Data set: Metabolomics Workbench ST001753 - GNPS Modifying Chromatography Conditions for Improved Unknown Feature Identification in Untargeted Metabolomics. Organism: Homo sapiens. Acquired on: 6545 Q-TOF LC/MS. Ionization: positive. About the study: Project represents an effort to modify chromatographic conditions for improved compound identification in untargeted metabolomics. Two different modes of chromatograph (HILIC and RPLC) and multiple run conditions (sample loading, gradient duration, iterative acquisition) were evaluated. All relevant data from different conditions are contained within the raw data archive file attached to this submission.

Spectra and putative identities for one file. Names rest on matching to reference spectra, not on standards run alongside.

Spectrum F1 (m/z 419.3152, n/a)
43.055:8[C3H7+] 57.070:73[C4H9+] 64.977:19 71.086:100[C5H11+] 83.086:8 85.101:81[C6H13+] 149.023:36[C8H5O3+] 163.058:6 167.035:6 238.082:8 306.069:8 307.097:4 338.828:4 356.795:5
Result: C26H42O4, seen as [M+H]+. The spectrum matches Bis(3,5,5-trimethylhexyl) phthalate, CC(CCOC(=O)c1ccccc1C(=O)OCCC(C)CC(C)(C)C)CC(C)(C)C (MSI level 2). Alternative with the same formula: Diisononyl phthalate (CC(C)CCCCCCOC(=O)c1ccccc1C(=O)OCCCCCCC(C)C).

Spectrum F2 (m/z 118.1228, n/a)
44.050:100[C2H6N+ (loss of C4H10O)] 45.034:39[C2H5O+ (loss of C4H11N)] 46.066:10[C2H8N+ (loss of C4H8O)] 58.065:17[C3H8N+ (loss of C3H8O)] 59.073:12 70.065:3[C4H8N+ (loss of C2H8O)] 72.081:72[C4H10N+ (loss of C2H6O)] 72.937:2 74.096:22[C4H12N+ (loss of C2H4O)] 85.939:2 100.112:37[C6H14N+ (loss of H2O)] 118.122:30[precursor]
Result: [M+H]+ of N,N-Diethylethanolamine (C6H15NO); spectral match. CCN(CC)CCO

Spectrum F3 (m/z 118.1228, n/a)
42.034:4 44.050:100[C2H6N+ (loss of C4H10O)] 45.034:51[C2H5O+ (loss of C4H11N)] 46.065:14[C2H8N+ (loss of C4H8O)] 58.065:26[C3H8N+ (loss of C3H8O)] 59.073:6 72.081:81[C4H10N+ (loss of C2H6O)] 72.929:3 74.097:42[C4H12N+ (loss of C2H4O)] 85.937:3 100.112:75[C6H14N+ (loss of H2O)] 118.123:37[precursor]
Result: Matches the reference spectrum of N,N-Diethylethanolamine. Formula C6H15NO, ion [M+H]+, structure CCN(CC)CCO.

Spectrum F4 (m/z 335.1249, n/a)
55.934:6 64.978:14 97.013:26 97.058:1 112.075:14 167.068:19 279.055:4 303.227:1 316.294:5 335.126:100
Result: Unknown.

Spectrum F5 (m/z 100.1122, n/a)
42.034:5[C2H4N+ (loss of C4H10)] 43.054:3 44.050:100[C2H6N+ (loss of C4H8)] 55.054:17[C4H7+ (loss of C2H7N)] 55.933:3 58.029:33 70.029:3 71.929:10 71.952:4 72.081:45[C4H10N+ (loss of C2H4)] 72.938:5 83.086:11[C6H11+ (loss of NH3)] 98.062:3 100.112:18[precursor]
Result: Ion C6H14N+, likely [M+H]+ of C6H13N; structure open. Confidence 0.97.
Possible structures for C6H13N [M+H]+ (probability): CC1CCCCN1: 13%; Cyclohexylamine, NC1CCCCC1: 6%; 2,5-dimethylpyrrolidine, CC1CCC(C)N1: 3%; something else: 78%

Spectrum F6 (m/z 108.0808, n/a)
41.039:13[C3H5+ (loss of C4H5N)] 42.034:13[C2H4N+ (loss of C5H6)] 65.039:14[C5H5+ (loss of C2H5N)] 66.045:2 67.055:26[C5H7+ (loss of C2H3N)] 69.044:3 79.053:4[C6H7+ (loss of CH3N)] 80.049:4[C5H6N+ (loss of C2H4)] 81.057:4 91.040:3 92.050:7[C6H6N+ (loss of CH4)] 93.057:5[C6H7N+•] 106.063:4 108.080:100[precursor]
Result: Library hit: 2,6-Dimethylpyridine; C7H9N; [M+H]+; Cc1cccc(C)n1.

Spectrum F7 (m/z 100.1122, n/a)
42.034:11[C2H4N+ (loss of C4H10)] 44.050:100[C2H6N+ (loss of C4H8)] 55.054:58[C4H7+ (loss of C2H7N)] 55.919:5 55.934:11 58.029:72 69.033:11 71.930:47 71.950:9 72.081:50[C4H10N+ (loss of C2H4)] 72.937:16 80.048:5 83.083:10 100.112:77[precursor]
Result: Ion C6H14N+, likely [M+H]+ of C6H13N; structure open. Confidence 0.96.
Possible structures for C6H13N [M+H]+ (probability): CC1CCCCN1: 13%; Cyclohexylamine, NC1CCCCC1: 6%; 2,5-dimethylpyrrolidine, CC1CCC(C)N1: 3%; something else: 78%

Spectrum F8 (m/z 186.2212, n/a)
41.039:16 57.070:23[C4H9+ (piece *CCCC)] 72.080:2[C4H10N+ (loss of C8H18)] 74.097:25[C4H12N+ (loss of C8H16)] 86.095:1[C5H12N+ (loss of C7H16)] 128.142:6 130.158:46[C8H20N+ (piece *N(CCCC)CCCC)] 131.163:2 186.221:100[precursor]
Result: [M+H]+, C12H27N, C(CCC)N(CCCC)CCCC, Tributylamine [level 2]

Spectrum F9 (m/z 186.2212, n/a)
41.039:13[C3H5+ (loss of C9H23N)] 55.053:1 57.070:37[C4H9+ (loss of C8H19N)] 74.096:23[C4H12N+ (loss of C8H16)] 81.070:1 88.075:1 128.143:2[C8H18N+ (loss of C4H10)] 130.158:47[C8H20N+ (loss of C4H8)] 186.221:100[precursor]
Result: Composition C12H28N+; not identified further. Confidence 1.00.

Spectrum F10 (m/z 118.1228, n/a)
44.050:100[C2H6N+ (loss of C4H10O)] 45.034:36[C2H5O+ (loss of C4H11N)] 46.065:10[C2H8N+ (loss of C4H8O)] 58.065:21[C3H8N+ (loss of C3H8O)] 59.074:10 70.065:3[C4H8N+ (loss of C2H8O)] 72.081:86[C4H10N+ (loss of C2H6O)] 72.937:6 74.096:30[C4H12N+ (loss of C2H4O)] 100.112:62[C6H14N+ (loss of H2O)] 118.123:28[precursor]
Result: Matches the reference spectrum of N,N-Diethylethanolamine. Formula C6H15NO, ion [M+H]+, structure CCN(CC)CCO.

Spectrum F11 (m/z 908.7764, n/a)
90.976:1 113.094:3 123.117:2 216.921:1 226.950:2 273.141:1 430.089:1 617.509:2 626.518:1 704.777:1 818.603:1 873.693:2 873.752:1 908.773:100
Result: Unknown.

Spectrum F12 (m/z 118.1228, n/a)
44.050:100[C2H6N+ (loss of C4H10O)] 45.034:28[C2H5O+ (loss of C4H11N)] 46.066:8[C2H8N+ (loss of C4H8O)] 58.066:20[C3H8N+ (loss of C3H8O)] 59.073:10 72.081:63[C4H10N+ (loss of C2H6O)] 74.096:28[C4H12N+ (loss of C2H4O)] 88.075:2 100.112:50[C6H14N+ (loss of H2O)] 118.123:29[precursor]
Result: Neutral formula C6H15NO ([M+H]+); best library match N,N-Diethylethanolamine, SMILES CCN(CC)CCO.

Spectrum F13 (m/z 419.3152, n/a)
43.055:10[C3H7+] 57.070:25[C4H9+] 58.074:4 64.977:4 71.086:100[C5H11+] 72.089:3 77.039:3 85.102:28[C6H13+] 93.034:9 149.023:94[C8H5O3+] 167.033:4[C8H7O4+] 222.187:4 237.078:3 263.158:5
Result: Bis(3,5,5-trimethylhexyl) phthalate, C26H42O4, [M+H]+, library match (level 2). SMILES C(C(C)CCOC(=O)c1ccccc1C(=O)OCCC(C)CC(C)(C)C)C(C)(C)C Stereochemistry is not determined.

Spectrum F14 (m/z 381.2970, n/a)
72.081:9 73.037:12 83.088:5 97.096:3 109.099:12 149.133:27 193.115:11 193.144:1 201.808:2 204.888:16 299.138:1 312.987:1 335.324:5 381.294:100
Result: Not annotated.

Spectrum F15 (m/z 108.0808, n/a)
41.039:10[C3H5+ (loss of C4H5N)] 42.034:5[C2H4N+ (loss of C5H6)] 65.039:11[C5H5+ (loss of C2H5N)] 67.054:27[C5H7+ (loss of C2H3N)] 80.048:9[C5H6N+ (loss of C2H4)] 81.057:1 92.049:11[C6H6N+ (loss of CH4)] 93.058:12 108.081:100[precursor]
Result: Putatively 2,6-Dimethylpyridine (C7H9N, [M+H]+): c1ccc(C)nc1C

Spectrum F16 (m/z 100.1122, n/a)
41.039:14[C3H5+ (loss of C3H9N)] 44.050:100[C2H6N+ (loss of C4H8)] 55.054:25[C4H7+ (loss of C2H7N)] 57.070:2 58.029:47 69.032:5 71.929:10 72.081:32[C4H10N+ (loss of C2H4)] 72.936:7 83.067:3 83.086:5[C6H11+ (loss of NH3)] 100.112:23[precursor]
Result: Ion C6H14N+, likely [M+H]+ of C6H13N; structure open. Confidence 0.97.
Possible structures for C6H13N [M+H]+ (probability): CC1CCCCN1: 13%; Cyclohexylamine, NC1CCCCC1: 6%; 2,5-dimethylpyrrolidine, CC1CCC(C)N1: 3%; something else: 78%

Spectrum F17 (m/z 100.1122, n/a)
41.026:3 41.039:8[C3H5+ (loss of C3H9N)] 42.033:5[C2H4N+ (loss of C4H10)] 44.050:100[C2H6N+ (loss of C4H8)] 45.032:4 55.054:35[C4H7+ (loss of C2H7N)] 55.934:5 56.050:7[C3H6N+ (loss of C3H8)] 58.029:40 69.035:17 71.929:6 72.081:61[C4H10N+ (loss of C2H4)] 72.937:10 100.112:31[precursor]
Result: Ion C6H14N+, likely [M+H]+ of C6H13N; structure open. Confidence 0.97.
Possible structures for C6H13N [M+H]+ (probability): CC1CCCCN1: 13%; Cyclohexylamine, NC1CCCCC1: 6%; 2,5-dimethylpyrrolidine, CC1CCC(C)N1: 3%; something else: 78%

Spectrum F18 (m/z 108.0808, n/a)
41.039:7[C3H5+ (loss of C4H5N)] 42.033:3[C2H4N+ (loss of C5H6)] 53.039:3 56.049:2 64.031:2 65.038:11[C5H5+ (loss of C2H5N)] 67.055:18[C5H7+ (loss of C2H3N)] 80.052:5 91.053:1 92.049:2[C6H6N+ (loss of CH4)] 92.064:1 93.057:2[C6H7N+•] 108.081:100[precursor]
Result: C7H9N, [M+H]+: 2,6-Dimethylpyridine or an isomer (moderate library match). Cc1cccc(C)n1

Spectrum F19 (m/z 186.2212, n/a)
41.039:25[C3H5+ (loss of C9H23N)] 57.070:24[C4H9+ (loss of C8H19N)] 74.097:21[C4H12N+ (loss of C8H16)] 88.075:2 101.964:2 128.142:3 130.158:51[C8H20N+ (loss of C4H8)] 141.865:2 186.221:100[precursor]
Result: Composition C12H28N+; not identified further. Confidence 1.00.

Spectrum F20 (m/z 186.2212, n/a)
41.039:7 44.048:2 57.070:29[C4H9+ (piece *CCCC)] 72.081:2[C4H10N+ (loss of C8H18)] 74.097:16[C4H12N+ (loss of C8H16)] 81.949:2 86.097:4[C5H12N+ (loss of C7H16)] 128.141:2 130.158:40[C8H20N+ (piece *N(CCCC)CCCC)] 155.052:1 171.105:1 186.221:100[precursor]
Result: C12H27N, seen as [M+H]+. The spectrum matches Tributylamine, CCCCN(CCCC)CCCC (MSI level 2).

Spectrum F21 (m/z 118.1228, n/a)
42.034:4 44.050:100[C2H6N+ (loss of C4H10O)] 45.034:50[C2H5O+ (loss of C4H11N)] 46.065:16[C2H8N+ (loss of C4H8O)] 58.066:19[C3H8N+ (loss of C3H8O)] 59.073:17 67.934:3 70.065:2[C4H8N+ (loss of C2H8O)] 72.081:95[C4H10N+ (loss of C2H6O)] 74.097:23[C4H12N+ (loss of C2H4O)] 76.934:4 100.113:73[C6H14N+ (loss of H2O)] 118.122:34[precursor]
Result: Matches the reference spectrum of N,N-Diethylethanolamine. Formula C6H15NO, ion [M+H]+, structure CCN(CC)CCO.

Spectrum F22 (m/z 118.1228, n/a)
44.050:100[C2H6N+ (loss of C4H10O)] 45.034:35[C2H5O+ (loss of C4H11N)] 46.066:12[C2H8N+ (loss of C4H8O)] 58.066:17[C3H8N+ (loss of C3H8O)] 59.073:12 72.081:72[C4H10N+ (loss of C2H6O)] 74.097:27[C4H12N+ (loss of C2H4O)] 100.112:48[C6H14N+ (loss of H2O)] 118.123:31[precursor]
Result: Level 2: N,N-Diethylethanolamine | C6H15NO | [M+H]+ | CCN(CC)CCO

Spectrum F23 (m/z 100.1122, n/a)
41.039:9[C3H5+ (loss of C3H9N)] 44.050:100[C2H6N+ (loss of C4H8)] 55.055:45[C4H7+ (loss of C2H7N)] 56.049:5[C3H6N+ (loss of C3H8)] 58.029:40 67.935:5 69.034:11 71.929:13 72.081:45[C4H10N+ (loss of C2H4)] 72.937:12 82.065:5 83.085:5[C6H11+ (loss of NH3)] 98.059:7 100.112:27[precursor]
Result: Ion C6H14N+, likely [M+H]+ of C6H13N; structure open. Confidence 0.97.
Possible structures for C6H13N [M+H]+ (probability): CC1CCCCN1: 13%; Cyclohexylamine, NC1CCCCC1: 6%; 2,5-dimethylpyrrolidine, CC1CCC(C)N1: 3%; something else: 78%

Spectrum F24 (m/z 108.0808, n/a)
41.038:12[C3H5+ (loss of C4H5N)] 42.033:5[C2H4N+ (loss of C5H6)] 63.000:4 65.038:15[C5H5+ (loss of C2H5N)] 66.045:6 67.054:29[C5H7+ (loss of C2H3N)] 77.038:3[C6H5+ (loss of CH5N)] 79.052:3 80.049:11[C5H6N+ (loss of C2H4)] 81.057:4 91.039:4 92.050:4[C6H6N+ (loss of CH4)] 93.056:12 108.080:100[precursor]
Result: Composition C7H10N+; not identified further. Class: Pyridines and derivatives. Confidence 1.00.

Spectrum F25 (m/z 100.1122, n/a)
41.040:5 42.034:4 44.050:100[C2H6N+ (loss of C4H8)] 55.055:31[C4H7+ (loss of C2H7N)] 55.933:5 58.029:38 67.935:9 69.033:6 70.065:7[C4H8N+ (loss of C2H6)] 71.929:10 72.081:32[C4H10N+ (loss of C2H4)] 72.937:9 83.085:4[C6H11+ (loss of NH3)] 100.112:20[precursor]
Result: Ion C6H14N+, likely [M+H]+ of C6H13N; structure open. Confidence 0.97.
Possible structures for C6H13N [M+H]+ (probability): CC1CCCCN1: 13%; Cyclohexylamine, NC1CCCCC1: 6%; 2,5-dimethylpyrrolidine, CC1CCC(C)N1: 3%; something else: 78%

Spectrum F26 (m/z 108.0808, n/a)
41.039:15[C3H5+ (loss of C4H5N)] 53.038:2 55.934:1 65.038:18[C5H5+ (loss of C2H5N)] 67.055:13[C5H7+ (loss of C2H3N)] 80.049:8[C5H6N+ (loss of C2H4)] 81.057:4 87.056:1 92.049:20[C6H6N+ (loss of CH4)] 92.087:1 93.056:10[C6H7N+•] 106.062:1 108.080:100[precursor]
Result: [M+H]+ of 2,6-Dimethylpyridine (C7H9N); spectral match. Cc1cccc(C)n1

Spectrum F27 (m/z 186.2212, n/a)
41.039:10 44.050:2 57.070:32[C4H9+ (piece *CCCC)] 72.081:2[C4H10N+ (loss of C8H18)] 74.096:13[C4H12N+ (loss of C8H16)] 86.097:3[C5H12N+ (loss of C7H16)] 93.057:1 98.059:2 113.918:2 130.159:51[C8H20N+ (piece *N(CCCC)CCCC)] 186.221:100[precursor]
Result: [M+H]+, C12H27N, CCCCN(CCCC)CCCC, Tributylamine [level 2]

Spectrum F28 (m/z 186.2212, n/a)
41.039:9[C3H5+ (loss of C9H23N)] 57.070:47[C4H9+ (loss of C8H19N)] 72.081:2 74.097:20[C4H12N+ (loss of C8H16)] 83.047:1 83.059:2 100.968:1 102.129:2 128.143:10[C8H18N+ (loss of C4H10)] 130.158:58[C8H20N+ (loss of C4H8)] 168.858:1 186.221:100[precursor]
Result: Composition C12H28N+; not identified further. Confidence 1.00.

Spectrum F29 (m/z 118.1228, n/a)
44.050:100[C2H6N+ (loss of C4H10O)] 45.034:27[C2H5O+ (loss of C4H11N)] 46.065:7[C2H8N+ (loss of C4H8O)] 58.065:16[C3H8N+ (loss of C3H8O)] 59.073:11 72.081:69[C4H10N+ (loss of C2H6O)] 74.097:22[C4H12N+ (loss of C2H4O)] 88.076:3 100.112:44[C6H14N+ (loss of H2O)] 118.123:26[precursor]
Result: Level 2: N,N-Diethylethanolamine | C6H15NO | [M+H]+ | C(CO)N(CC)CC

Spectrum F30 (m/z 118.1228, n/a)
44.050:100[C2H6N+ (loss of C4H10O)] 45.034:35[C2H5O+ (loss of C4H11N)] 46.065:8[C2H8N+ (loss of C4H8O)] 58.065:19[C3H8N+ (loss of C3H8O)] 59.073:10 67.936:2 72.081:62[C4H10N+ (loss of C2H6O)] 74.096:26[C4H12N+ (loss of C2H4O)] 100.112:43[C6H14N+ (loss of H2O)] 118.122:22[precursor]
Result: [M+H]+ of N,N-Diethylethanolamine (C6H15NO); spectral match. CCN(CC)CCO
